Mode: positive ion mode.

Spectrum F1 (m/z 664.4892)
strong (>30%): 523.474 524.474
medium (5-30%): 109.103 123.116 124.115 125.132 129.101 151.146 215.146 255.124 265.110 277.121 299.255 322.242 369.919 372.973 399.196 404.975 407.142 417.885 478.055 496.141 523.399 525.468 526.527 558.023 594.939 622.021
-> phosphatidylethanolamine; PE 30:0; C35H70NO8P; [M+H]+. RT = 10.1 min.
Peak formulas, by exact mass: 109.103: C8H13+ | 123.116: C9H15+ | 125.132: C9H17+ | 255.124: C13H19O5+ | 523.474: C33H63O4+

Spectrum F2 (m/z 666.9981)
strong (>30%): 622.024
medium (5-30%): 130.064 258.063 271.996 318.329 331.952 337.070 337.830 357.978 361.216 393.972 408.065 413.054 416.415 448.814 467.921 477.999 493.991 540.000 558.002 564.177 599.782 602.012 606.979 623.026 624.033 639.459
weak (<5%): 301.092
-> No confident match or formula. RT = 5.1 min

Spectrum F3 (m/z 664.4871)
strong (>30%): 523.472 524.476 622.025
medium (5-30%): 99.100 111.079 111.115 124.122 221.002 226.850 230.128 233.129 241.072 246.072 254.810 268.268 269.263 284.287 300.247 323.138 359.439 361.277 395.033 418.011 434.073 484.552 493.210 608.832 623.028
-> [M+H]+ of PE 30:0, C35H70NO8P (rule-based lipid annotation). Only the total of carbons and double bonds is known. RT = 10.1 min.
Peak formulas, by exact mass: 111.079: C7H11O+ | 233.129: C11H22O3P+ | 246.072: C6H17NO7P+ | 323.138: C17H24O4P+ | 523.472: C33H63O4+

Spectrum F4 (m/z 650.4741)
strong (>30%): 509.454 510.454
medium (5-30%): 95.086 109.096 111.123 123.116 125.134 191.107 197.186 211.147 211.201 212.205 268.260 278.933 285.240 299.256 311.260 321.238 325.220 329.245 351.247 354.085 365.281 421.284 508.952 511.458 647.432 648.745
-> Fragments are those of a phosphatidylethanolamine. Mass fits PE 29:0, C34H68NO8P, as [M+H]+. RT = 6.9 min.
Peak formulas, by exact mass: 95.086: C7H11+ | 123.116: C9H15+ | 125.134: C9H17+ | 191.107: C12H15O2+ | 285.240: C17H33O3+ | 299.256: C18H35O3+ | 311.260: C19H35O3+ | 329.245: C22H33O2+ | 365.281: C19H42O4P+ | 509.454: C32H61O4+ | 510.454: C31H60NO4+

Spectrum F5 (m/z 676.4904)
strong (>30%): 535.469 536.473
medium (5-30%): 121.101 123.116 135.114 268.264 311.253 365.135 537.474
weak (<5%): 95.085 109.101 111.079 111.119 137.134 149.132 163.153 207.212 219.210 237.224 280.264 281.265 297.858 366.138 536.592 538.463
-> phosphatidylethanolamine; PE 31:1; C36H70NO8P; [M+H]+. Sum composition; the individual chains are not resolved. RT = 6.5 min.
Peak formulas, by exact mass: 121.101: C9H13+ | 123.116: C9H15+ | 219.210: C16H27+ | 268.264: C17H34NO+ | 280.264: C18H34NO+ | 535.469: C34H63O4+

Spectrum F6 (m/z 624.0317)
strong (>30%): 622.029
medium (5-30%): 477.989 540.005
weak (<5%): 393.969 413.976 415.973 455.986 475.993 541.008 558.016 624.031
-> No confident match or formula. RT = 3.8 min

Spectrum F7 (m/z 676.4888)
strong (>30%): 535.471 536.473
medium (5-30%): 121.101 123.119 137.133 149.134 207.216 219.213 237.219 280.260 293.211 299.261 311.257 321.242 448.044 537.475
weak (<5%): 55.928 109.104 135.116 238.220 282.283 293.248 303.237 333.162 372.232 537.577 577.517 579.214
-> [M+H]+ of PE 31:1, C36H70NO8P (rule-based lipid annotation). RT = 7.1 min.
Peak formulas, by exact mass: 121.101: C9H13+ | 123.119: C9H15+ | 135.116: C10H15+ | 137.133: C10H17+ | 149.134: C11H17+ | 219.213: C16H27+ | 237.219: C16H29O+ | 293.211: C18H29O3+ | 293.248: C19H33O2+ | 311.257: C19H35O3+ | 321.242: C20H33O3+ | 372.232: C19H35NO4P+ | 535.471: C34H63O4+

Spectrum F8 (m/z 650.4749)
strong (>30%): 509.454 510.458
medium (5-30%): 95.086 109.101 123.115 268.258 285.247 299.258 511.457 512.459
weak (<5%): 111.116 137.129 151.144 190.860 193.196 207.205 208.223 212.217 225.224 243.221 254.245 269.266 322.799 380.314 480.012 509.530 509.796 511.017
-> PE 29:0, C34H68NO8P, [M+H]+; phosphatidylethanolamine by its class-specific fragments. Sum composition; the individual chains are not resolved. RT = 3.0 min.
Peak formulas, by exact mass: 95.086: C7H11+ | 109.101: C8H13+ | 299.258: C18H35O3+ | 509.454: C32H61O4+

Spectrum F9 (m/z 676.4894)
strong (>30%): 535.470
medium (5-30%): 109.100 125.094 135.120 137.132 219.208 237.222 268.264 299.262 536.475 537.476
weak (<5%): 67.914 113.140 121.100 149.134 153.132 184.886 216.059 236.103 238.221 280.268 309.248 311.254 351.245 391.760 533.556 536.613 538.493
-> Lipid: PE 31:1 (C36H70NO8P, [M+H]+). Sum composition; the individual chains are not resolved. RT = 7.1 min.
Peak formulas, by exact mass: 109.100: C8H13+ | 121.100: C9H13+ | 137.132: C10H17+ | 237.222: C16H29O+ | 268.264: C17H34NO+ | 535.470: C34H63O4+

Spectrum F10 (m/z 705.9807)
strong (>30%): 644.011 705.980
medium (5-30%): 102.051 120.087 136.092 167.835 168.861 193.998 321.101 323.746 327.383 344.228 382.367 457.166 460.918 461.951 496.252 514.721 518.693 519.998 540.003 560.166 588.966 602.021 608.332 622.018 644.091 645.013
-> Unknown. RT = 4.3 min

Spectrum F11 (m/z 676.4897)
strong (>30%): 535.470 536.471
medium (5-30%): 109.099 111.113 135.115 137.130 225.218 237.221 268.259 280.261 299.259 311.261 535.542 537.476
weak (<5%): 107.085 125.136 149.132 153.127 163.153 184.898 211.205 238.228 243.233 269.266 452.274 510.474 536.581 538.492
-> Level 3: PE 31:1 | C36H70NO8P | [M+H]+. Sum composition; the individual chains are not resolved. RT = 3.4 min.
Peak formulas, by exact mass: 107.085: C8H11+ | 135.115: C10H15+ | 211.205: C14H27O+ | 237.221: C16H29O+ | 280.261: C18H34NO+ | 299.259: C18H35O3+ | 535.470: C34H63O4+

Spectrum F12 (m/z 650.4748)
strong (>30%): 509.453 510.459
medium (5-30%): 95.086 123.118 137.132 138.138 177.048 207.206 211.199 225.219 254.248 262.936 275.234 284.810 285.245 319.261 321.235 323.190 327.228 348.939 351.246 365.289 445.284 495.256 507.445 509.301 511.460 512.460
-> PE 29:0, C34H68NO8P, [M+H]+; phosphatidylethanolamine by its class-specific fragments. RT = 2.9 min.
Peak formulas, by exact mass: 95.086: C7H11+ | 123.118: C9H15+ | 137.132: C10H17+ | 225.219: C15H29O+ | 254.248: C16H32NO+ | 275.234: C19H31O+ | 319.261: C21H35O2+ | 327.228: C15H36O5P+ | 507.445: C32H59O4+ | 509.453: C32H61O4+

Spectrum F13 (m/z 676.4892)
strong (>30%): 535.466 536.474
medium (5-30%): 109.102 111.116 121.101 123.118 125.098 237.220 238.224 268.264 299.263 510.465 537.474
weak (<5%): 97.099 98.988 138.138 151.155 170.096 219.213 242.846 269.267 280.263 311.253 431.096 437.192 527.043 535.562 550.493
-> [M+H]+ of PE 31:1, C36H70NO8P (rule-based lipid annotation). RT = 6.3 min.
Peak formulas, by exact mass: 97.099: C7H13+ | 109.102: C8H13+ | 111.116: C8H15+ | 121.101: C9H13+ | 123.118: C9H15+ | 219.213: C16H27+ | 237.220: C16H29O+ | 268.264: C17H34NO+ | 280.263: C18H34NO+ | 510.465: C35H60NO+

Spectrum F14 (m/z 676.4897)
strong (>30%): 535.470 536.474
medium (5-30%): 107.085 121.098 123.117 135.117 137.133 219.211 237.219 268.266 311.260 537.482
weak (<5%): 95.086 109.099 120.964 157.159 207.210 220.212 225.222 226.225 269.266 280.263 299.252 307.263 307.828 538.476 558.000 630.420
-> [M+H]+ of PE 31:1, C36H70NO8P (rule-based lipid annotation). RT = 3.3 min.
Peak formulas, by exact mass: 107.085: C8H11+ | 109.099: C8H13+ | 123.117: C9H15+ | 135.117: C10H15+ | 137.133: C10H17+ | 207.210: C15H27+ | 219.211: C16H27+ | 225.222: C15H29O+ | 237.219: C16H29O+ | 268.266: C17H34NO+ | 280.263: C18H34NO+ | 311.260: C19H35O3+ | 535.470: C34H63O4+

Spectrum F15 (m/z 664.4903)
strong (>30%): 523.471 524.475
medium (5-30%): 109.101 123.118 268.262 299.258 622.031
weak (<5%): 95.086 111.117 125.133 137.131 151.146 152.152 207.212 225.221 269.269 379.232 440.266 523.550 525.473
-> Lipid: PE 30:0 (C35H70NO8P, [M+H]+). Sum composition; the individual chains are not resolved. RT = 7.4 min.
Peak formulas, by exact mass: 109.101: C8H13+ | 123.118: C9H15+ | 225.221: C15H29O+ | 268.262: C17H34NO+ | 299.258: C18H35O3+ | 523.471: C33H63O4+

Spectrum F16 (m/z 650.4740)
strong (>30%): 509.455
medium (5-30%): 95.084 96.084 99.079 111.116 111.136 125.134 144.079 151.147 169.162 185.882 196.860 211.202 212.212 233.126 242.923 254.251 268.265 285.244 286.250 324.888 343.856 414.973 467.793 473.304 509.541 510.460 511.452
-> Lipid: PE 29:0 (C34H68NO8P, [M+H]+). RT = 3.6 min.
Peak formulas, by exact mass: 99.079: C6H11O+ | 111.116: C8H15+ | 125.134: C9H17+ | 144.079: C10H10N+ | 151.147: C11H19+ | 254.251: C16H32NO+ | 268.265: C17H34NO+ | 285.244: C17H33O3+ | 509.455: C32H61O4+

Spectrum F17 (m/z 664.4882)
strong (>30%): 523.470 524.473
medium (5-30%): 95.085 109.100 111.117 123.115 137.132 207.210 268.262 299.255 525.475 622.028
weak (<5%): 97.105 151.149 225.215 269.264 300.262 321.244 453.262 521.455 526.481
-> Level 3: PE 30:0 | C35H70NO8P | [M+H]+. Only the total of carbons and double bonds is known. RT = 6.8 min.
Peak formulas, by exact mass: 95.085: C7H11+ | 109.100: C8H13+ | 111.117: C8H15+ | 123.115: C9H15+ | 137.132: C10H17+ | 207.210: C15H27+ | 268.262: C17H34NO+ | 523.470: C33H63O4+

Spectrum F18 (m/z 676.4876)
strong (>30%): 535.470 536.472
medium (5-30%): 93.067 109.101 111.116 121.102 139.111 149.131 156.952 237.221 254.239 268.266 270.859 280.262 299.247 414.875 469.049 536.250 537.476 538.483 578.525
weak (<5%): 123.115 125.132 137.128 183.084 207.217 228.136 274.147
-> [M+H]+ of PE 31:1, C36H70NO8P (rule-based lipid annotation). RT = 6.3 min.
Peak formulas, by exact mass: 109.101: C8H13+ | 111.116: C8H15+ | 121.102: C9H13+ | 123.115: C9H15+ | 125.132: C9H17+ | 139.111: C9H15O+ | 156.952: CH2O7P+ | 228.136: C8H23NO4P+ | 237.221: C16H29O+ | 268.266: C17H34NO+ | 280.262: C18H34NO+ | 535.470: C34H63O4+ | 538.483: C33H64NO4+

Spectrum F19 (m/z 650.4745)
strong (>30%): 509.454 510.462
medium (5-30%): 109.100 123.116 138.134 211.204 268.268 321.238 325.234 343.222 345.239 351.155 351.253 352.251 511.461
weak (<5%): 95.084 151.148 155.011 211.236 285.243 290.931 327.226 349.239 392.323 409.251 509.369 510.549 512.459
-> [M+H]+ of PE 29:0, C34H68NO8P (rule-based lipid annotation). Only the total of carbons and double bonds is known. RT = 6.6 min.
Peak formulas, by exact mass: 95.084: C7H11+ | 109.100: C8H13+ | 123.116: C9H15+ | 151.148: C11H19+ | 155.011: C3H8O5P+ | 211.204: C14H27O+ | 285.243: C17H33O3+ | 325.234: C19H33O4+ | 345.239: C22H33O3+ | 349.239: C21H33O4+ | 351.253: C21H35O4+ | 352.251: C20H34NO4+ | 509.454: C32H61O4+

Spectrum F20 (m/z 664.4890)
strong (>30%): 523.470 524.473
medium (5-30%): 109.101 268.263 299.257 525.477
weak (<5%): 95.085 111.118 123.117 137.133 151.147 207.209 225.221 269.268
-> Fragments are those of a phosphatidylethanolamine. Mass fits PE 30:0, C35H70NO8P, as [M+H]+. RT = 6.9 min.
Peak formulas, by exact mass: 95.085: C7H11+ | 109.101: C8H13+ | 123.117: C9H15+ | 207.209: C15H27+ | 225.221: C15H29O+ | 268.263: C17H34NO+ | 299.257: C18H35O3+ | 523.470: C33H63O4+

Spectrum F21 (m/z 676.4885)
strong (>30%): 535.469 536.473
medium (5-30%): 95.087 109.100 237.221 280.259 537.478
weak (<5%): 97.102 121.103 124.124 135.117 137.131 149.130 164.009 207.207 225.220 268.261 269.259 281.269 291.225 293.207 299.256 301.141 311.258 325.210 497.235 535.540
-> Level 3: PE 31:1 | C36H70NO8P | [M+H]+. Only the total of carbons and double bonds is known. RT = 6.6 min.
Peak formulas, by exact mass: 95.087: C7H11+ | 109.100: C8H13+ | 135.117: C10H15+ | 137.131: C10H17+ | 237.221: C16H29O+ | 535.469: C34H63O4+

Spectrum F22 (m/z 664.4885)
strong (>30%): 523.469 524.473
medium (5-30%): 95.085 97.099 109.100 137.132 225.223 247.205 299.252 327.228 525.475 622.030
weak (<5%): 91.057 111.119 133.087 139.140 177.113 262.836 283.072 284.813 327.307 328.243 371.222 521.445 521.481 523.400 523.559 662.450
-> PE 30:0, C35H70NO8P, [M+H]+; phosphatidylethanolamine by its class-specific fragments. RT = 6.7 min.
Peak formulas, by exact mass: 95.085: C7H11+ | 97.099: C7H13+ | 109.100: C8H13+ | 137.132: C10H17+ | 225.223: C15H29O+ | 247.205: C17H27O+ | 523.469: C33H63O4+

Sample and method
MS platform: maXis
Run type: blank
Study: Cave Bacteria Metabolic Profiling
Tags: Cave Bacteria
